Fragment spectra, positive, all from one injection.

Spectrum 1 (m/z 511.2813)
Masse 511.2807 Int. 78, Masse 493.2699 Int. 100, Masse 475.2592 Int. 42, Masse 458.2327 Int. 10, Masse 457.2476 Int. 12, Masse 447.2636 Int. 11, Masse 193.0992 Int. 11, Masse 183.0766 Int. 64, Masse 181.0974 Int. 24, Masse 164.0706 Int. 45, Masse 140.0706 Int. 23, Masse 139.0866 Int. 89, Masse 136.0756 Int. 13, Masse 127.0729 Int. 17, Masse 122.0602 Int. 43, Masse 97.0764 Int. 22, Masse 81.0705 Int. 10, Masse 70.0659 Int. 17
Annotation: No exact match. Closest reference: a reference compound, CC(=O)C1C(C)CC2C1C=CC1C3CC=CC(=O)NCCCc4[nH]c(O)c(c4O)C(=O)C=CC3CC12 ([M+H]+ 493.2697), shifted by +18.0106 (+H2O). That gives C29H39N2O6+. Suggests water added: a hydrated form, or a less dehydrated ion of the same compound. The formula is firmer than the structure. Retention time: 10.1 min.
Peak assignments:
  70.0659 = C4H8N+
  97.0764 = C5H9N2+
  122.0602 = C7H8NO+
  139.0866 = C7H11N2O+
  140.0706 = C7H10NO2+
  164.0706 = C9H10NO2+
  181.0974 = C9H13N2O2+
  183.0766 = C8H11N2O3+
  447.2636 = C25H37NO6+•
  457.2476 = C26H35NO6+•
  458.2327 = C29H32NO4+ (2 H2O + NH3 lost)
  475.2592 = C29H35N2O4+ (2 H2O lost)
  493.2699 = C29H37N2O5+ (H2O lost)
  511.2807 = precursor

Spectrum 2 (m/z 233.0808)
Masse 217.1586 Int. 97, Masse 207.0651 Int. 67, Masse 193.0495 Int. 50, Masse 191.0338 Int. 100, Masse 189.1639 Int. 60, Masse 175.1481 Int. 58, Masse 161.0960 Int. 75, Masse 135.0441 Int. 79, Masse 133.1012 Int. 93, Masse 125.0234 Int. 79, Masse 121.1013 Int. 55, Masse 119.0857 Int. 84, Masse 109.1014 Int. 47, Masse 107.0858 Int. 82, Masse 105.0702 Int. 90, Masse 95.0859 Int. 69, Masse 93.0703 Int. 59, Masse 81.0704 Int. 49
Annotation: The ion is C13H13O4+. (p = 1.00). Retention time: 9.9 min.
Candidates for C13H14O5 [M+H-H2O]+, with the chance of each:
  0.17 Citrinin, CC1=C2C(=COC(C)C2C)C(=O)C(C(=O)O)=C1O
  0.83 other
Peak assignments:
  81.0704 = C6H9+
  93.0703 = C7H9+
  105.0702 = C8H9+
  119.0857 = C9H11+
  125.0234 = C6H5O3+
  133.1012 = C10H13+ (C3O4 lost)
  135.0441 = C8H7O2+ (C5H6O2 lost)
  161.0960 = C11H13O+ (C2O3 lost)
  191.0338 = C10H7O4+ (C3H6 lost)
  193.0495 = C10H9O4+ (C3H4 lost)
  207.0651 = C11H11O4+ (C2H2 lost)

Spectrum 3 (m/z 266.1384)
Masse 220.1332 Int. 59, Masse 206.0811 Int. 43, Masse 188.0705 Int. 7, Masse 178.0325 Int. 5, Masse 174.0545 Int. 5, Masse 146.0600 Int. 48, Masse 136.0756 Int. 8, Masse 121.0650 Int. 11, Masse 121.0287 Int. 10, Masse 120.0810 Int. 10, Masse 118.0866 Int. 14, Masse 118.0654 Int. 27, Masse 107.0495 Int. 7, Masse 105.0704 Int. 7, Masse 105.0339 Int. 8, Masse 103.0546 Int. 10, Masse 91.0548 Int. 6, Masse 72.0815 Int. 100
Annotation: The ion is C14H20NO4+. Class: Carboxylic acids and derivatives. (p = 1.00). Retention time: 9.9 min.
Peak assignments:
  72.0815 = C4H10N+
  91.0548 = C7H7+
  103.0546 = C8H7+
  105.0339 = C7H5O+
  105.0704 = C8H9+
  107.0495 = C7H7O+
  118.0654 = C8H8N+
  118.0866 = C5H12NO2+
  120.0810 = C8H10N+
  121.0287 = C7H5O2+
  121.0650 = C8H9O+
  136.0756 = C8H10NO+
  146.0600 = C9H8NO+
  188.0705 = C11H10NO2+ (C3H10O2 lost)
  206.0811 = C11H12NO3+ (C3H8O lost)
  220.1332 = C13H18NO2+ (CH2O2 lost)

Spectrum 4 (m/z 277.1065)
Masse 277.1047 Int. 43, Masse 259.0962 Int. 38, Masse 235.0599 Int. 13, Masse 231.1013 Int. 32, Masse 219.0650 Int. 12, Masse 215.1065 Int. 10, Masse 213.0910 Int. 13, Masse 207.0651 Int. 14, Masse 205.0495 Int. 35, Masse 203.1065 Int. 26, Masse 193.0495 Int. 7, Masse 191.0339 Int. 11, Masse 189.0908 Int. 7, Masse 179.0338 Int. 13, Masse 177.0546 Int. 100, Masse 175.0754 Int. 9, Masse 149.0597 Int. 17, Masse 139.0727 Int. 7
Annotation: C15H17O5+; most likely C15H16O5 as [M+H]+. No structure assigned. Class: Isocoumarins and derivatives. (p = 0.83). Retention time: 9.7 min.
Peak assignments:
  149.0597 = C9H9O2+
  175.0754 = C11H11O2+
  177.0546 = C10H9O3+
  179.0338 = C9H7O4+ (C6H10O lost)
  189.0908 = C12H13O2+ (C3H4O3 lost)
  191.0339 = C10H7O4+ (C5H10O lost)
  193.0495 = C10H9O4+ (C5H8O lost)
  203.1065 = C13H15O2+ (C2H2O3 lost)
  205.0495 = C11H9O4+ (C4H8O lost)
  207.0651 = C11H11O4+ (C4H6O lost)
  213.0910 = C14H13O2+ (CH2O2 + H2O lost)
  215.1065 = C14H15O2+ (CH2O3 lost)
  219.0650 = C12H11O4+ (C3H6O lost)
  231.1013 = C14H15O3+ (CH2O2 lost)
  235.0599 = C12H11O5+ (C3H6 lost)
  259.0962 = C15H15O4+ (H2O lost)
  277.1047 = precursor

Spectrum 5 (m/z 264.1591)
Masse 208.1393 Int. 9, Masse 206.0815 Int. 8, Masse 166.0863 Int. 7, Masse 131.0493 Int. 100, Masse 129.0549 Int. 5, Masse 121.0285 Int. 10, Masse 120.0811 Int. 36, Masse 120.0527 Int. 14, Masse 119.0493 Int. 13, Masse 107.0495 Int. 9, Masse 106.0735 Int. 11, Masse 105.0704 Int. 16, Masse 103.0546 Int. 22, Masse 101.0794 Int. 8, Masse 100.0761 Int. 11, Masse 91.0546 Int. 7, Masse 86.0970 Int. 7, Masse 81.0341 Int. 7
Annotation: C15H22NO3+; most likely C15H21NO3 as [M+H]+. No structure assigned. (p = 0.94). Retention time: 10.1 min.
Peak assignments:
  81.0341 = C5H5O+
  86.0970 = C5H12N+
  91.0546 = C7H7+
  100.0761 = C5H10NO+
  103.0546 = C8H7+
  105.0704 = C8H9+
  107.0495 = C7H7O+
  119.0493 = C8H7O+
  120.0811 = C8H10N+
  121.0285 = C7H5O2+
  129.0549 = C6H9O3+
  131.0493 = C9H7O+
  166.0863 = C9H12NO2+ (C6H10O lost)
  206.0815 = C11H12NO3+ (C4H10 lost)

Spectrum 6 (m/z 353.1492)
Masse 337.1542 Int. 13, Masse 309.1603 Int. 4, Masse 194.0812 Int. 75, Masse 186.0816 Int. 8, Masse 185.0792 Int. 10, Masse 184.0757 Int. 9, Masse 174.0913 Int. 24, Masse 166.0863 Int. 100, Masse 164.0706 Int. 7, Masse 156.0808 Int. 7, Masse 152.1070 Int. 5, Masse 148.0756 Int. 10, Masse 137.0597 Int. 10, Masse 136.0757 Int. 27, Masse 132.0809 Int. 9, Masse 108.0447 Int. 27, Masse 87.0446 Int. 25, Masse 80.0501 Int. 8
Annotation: The ion is C20H21N2O4+. (p = 0.94). Retention time: 9.9 min.
Peak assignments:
  80.0501 = C5H6N+
  87.0446 = C4H7O2+
  108.0447 = C6H6NO+
  132.0809 = C9H10N+
  136.0757 = C8H10NO+
  137.0597 = C8H9O2+
  148.0756 = C9H10NO+
  152.1070 = C9H14NO+
  156.0808 = C11H10N+
  164.0706 = C9H10NO2+
  166.0863 = C9H12NO2+
  174.0913 = C11H12NO+
  184.0757 = C12H10NO+
  194.0812 = C10H12NO3+

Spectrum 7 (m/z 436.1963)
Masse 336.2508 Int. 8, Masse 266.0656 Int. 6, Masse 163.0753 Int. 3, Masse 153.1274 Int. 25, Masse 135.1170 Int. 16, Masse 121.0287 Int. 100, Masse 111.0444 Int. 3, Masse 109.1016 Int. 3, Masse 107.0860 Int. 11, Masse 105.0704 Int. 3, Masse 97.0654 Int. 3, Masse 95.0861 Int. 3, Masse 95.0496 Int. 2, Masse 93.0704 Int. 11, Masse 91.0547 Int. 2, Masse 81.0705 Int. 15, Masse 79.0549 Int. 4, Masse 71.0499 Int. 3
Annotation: The ion is C22H30NO8+. Class: Carboxylic acids and derivatives. (p = 0.95). Retention time: 10.3 min.
Peak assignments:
  81.0705 = C6H9+
  93.0704 = C7H9+
  107.0860 = C8H11+
  121.0287 = C7H5O2+
  135.1170 = C10H15+
  153.1274 = C10H17O+
  266.0656 = C12H12NO6+

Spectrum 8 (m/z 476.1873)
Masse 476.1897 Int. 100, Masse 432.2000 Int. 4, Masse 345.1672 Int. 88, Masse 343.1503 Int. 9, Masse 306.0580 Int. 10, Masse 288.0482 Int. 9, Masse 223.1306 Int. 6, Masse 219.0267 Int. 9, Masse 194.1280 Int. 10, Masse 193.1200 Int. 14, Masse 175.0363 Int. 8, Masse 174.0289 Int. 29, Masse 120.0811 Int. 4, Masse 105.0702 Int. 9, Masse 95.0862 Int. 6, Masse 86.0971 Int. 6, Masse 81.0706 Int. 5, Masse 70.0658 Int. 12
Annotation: C22H31NNaO9+; most likely C22H31NO9 as [M+Na]+. No structure assigned. (p = 0.93). Retention time: 10.4 min.
Peak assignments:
  70.0658 = C4H8N+
  81.0706 = C6H9+
  86.0971 = C5H12N+
  95.0862 = C7H11+
  105.0702 = C8H9+
  120.0811 = C8H10N+
  174.0289 = C8H7NaO3+•
  175.0363 = C8H8NaO3+
  193.1200 = C10H18NaO2+
  219.0267 = C9H8NaO5+
  223.1306 = C11H20NaO3+
  288.0482 = C12H11NNaO6+
  345.1672 = C18H26NaO5+
  432.2000 = C21H31NNaO7+ (CO2 lost)
  476.1897 = precursor

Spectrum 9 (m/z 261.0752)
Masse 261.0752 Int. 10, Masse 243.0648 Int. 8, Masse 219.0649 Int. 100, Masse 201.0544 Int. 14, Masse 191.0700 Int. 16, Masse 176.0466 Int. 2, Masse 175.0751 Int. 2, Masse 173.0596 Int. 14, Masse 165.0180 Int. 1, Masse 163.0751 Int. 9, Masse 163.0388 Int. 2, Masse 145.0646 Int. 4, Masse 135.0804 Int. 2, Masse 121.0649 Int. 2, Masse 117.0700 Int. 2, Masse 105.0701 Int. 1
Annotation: The ion is C14H13O5+. (p = 0.99). Retention time: 9.7 min.
Peak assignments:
  145.0646 = C10H9O+
  163.0751 = C10H11O2+ (C4H2O3 lost)
  173.0596 = C11H9O2+ (C3H4O3 lost)
  191.0700 = C11H11O3+ (C3H2O2 lost)
  201.0544 = C12H9O3+ (C2H4O2 lost)
  219.0649 = C12H11O4+ (C2H2O lost)
  261.0752 = precursor

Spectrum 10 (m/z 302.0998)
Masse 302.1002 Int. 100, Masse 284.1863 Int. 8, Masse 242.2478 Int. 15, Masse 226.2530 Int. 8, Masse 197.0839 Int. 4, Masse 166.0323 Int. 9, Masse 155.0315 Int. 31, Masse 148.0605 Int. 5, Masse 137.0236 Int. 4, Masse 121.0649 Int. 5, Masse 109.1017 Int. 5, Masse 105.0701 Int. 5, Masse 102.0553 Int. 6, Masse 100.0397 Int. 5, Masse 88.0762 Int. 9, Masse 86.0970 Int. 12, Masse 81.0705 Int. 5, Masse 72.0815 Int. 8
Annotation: C14H17NNaO5+; most likely C14H17NO5 as [M+Na]+. No structure assigned. (p = 0.98). Retention time: 9.7 min.
Peak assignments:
  72.0815 = C4H10N+
  81.0705 = C6H9+
  86.0970 = C5H12N+
  88.0762 = C4H10NO+
  100.0397 = C4H6NO2+
  102.0553 = C4H8NO2+
  105.0701 = C8H9+
  109.1017 = C8H13+
  121.0649 = C8H9O+
  137.0236 = C7H5O3+
  148.0605 = C5H10NO4+
  155.0315 = C5H8NaO4+
  197.0839 = C13H11NO+•
  302.1002 = precursor

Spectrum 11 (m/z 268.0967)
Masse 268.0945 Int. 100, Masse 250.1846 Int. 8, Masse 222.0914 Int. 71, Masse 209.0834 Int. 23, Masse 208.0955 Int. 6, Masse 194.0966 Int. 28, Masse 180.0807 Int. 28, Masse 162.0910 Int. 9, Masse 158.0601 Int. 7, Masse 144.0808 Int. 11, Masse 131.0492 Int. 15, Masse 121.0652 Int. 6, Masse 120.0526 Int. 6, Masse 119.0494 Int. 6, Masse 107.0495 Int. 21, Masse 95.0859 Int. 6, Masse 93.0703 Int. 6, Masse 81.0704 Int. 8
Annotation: Unknown. Retention time: 10.1 min.

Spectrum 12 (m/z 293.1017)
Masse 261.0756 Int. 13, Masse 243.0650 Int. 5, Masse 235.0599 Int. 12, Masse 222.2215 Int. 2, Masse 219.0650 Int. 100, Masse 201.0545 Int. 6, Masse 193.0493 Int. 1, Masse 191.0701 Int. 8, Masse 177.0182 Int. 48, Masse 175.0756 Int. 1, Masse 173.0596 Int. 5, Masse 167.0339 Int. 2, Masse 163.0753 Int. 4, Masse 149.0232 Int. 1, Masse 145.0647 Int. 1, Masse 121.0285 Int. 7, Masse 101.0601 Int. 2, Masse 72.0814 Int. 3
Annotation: C15H17O6+; most likely C15H16O6 as [M+H]+. No structure assigned. Class: Isocoumarins and derivatives. (p = 0.95). Retention time: 9.7 min.
Peak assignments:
  121.0285 = C7H5O2+
  163.0753 = C10H11O2+
  173.0596 = C11H9O2+
  177.0182 = C9H5O4+
  191.0701 = C11H11O3+
  201.0545 = C12H9O3+ (C3H8O3 lost)
  219.0650 = C12H11O4+ (C3H6O2 lost)
  235.0599 = C12H11O5+ (C3H6O lost)
  243.0650 = C14H11O4+ (CH6O2 lost)
  261.0756 = C14H13O5+ (CH4O lost)

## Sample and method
Organism listed for the study: Streptomyces
Mass spectrometer: Q Exactive
Extract: methanol
Data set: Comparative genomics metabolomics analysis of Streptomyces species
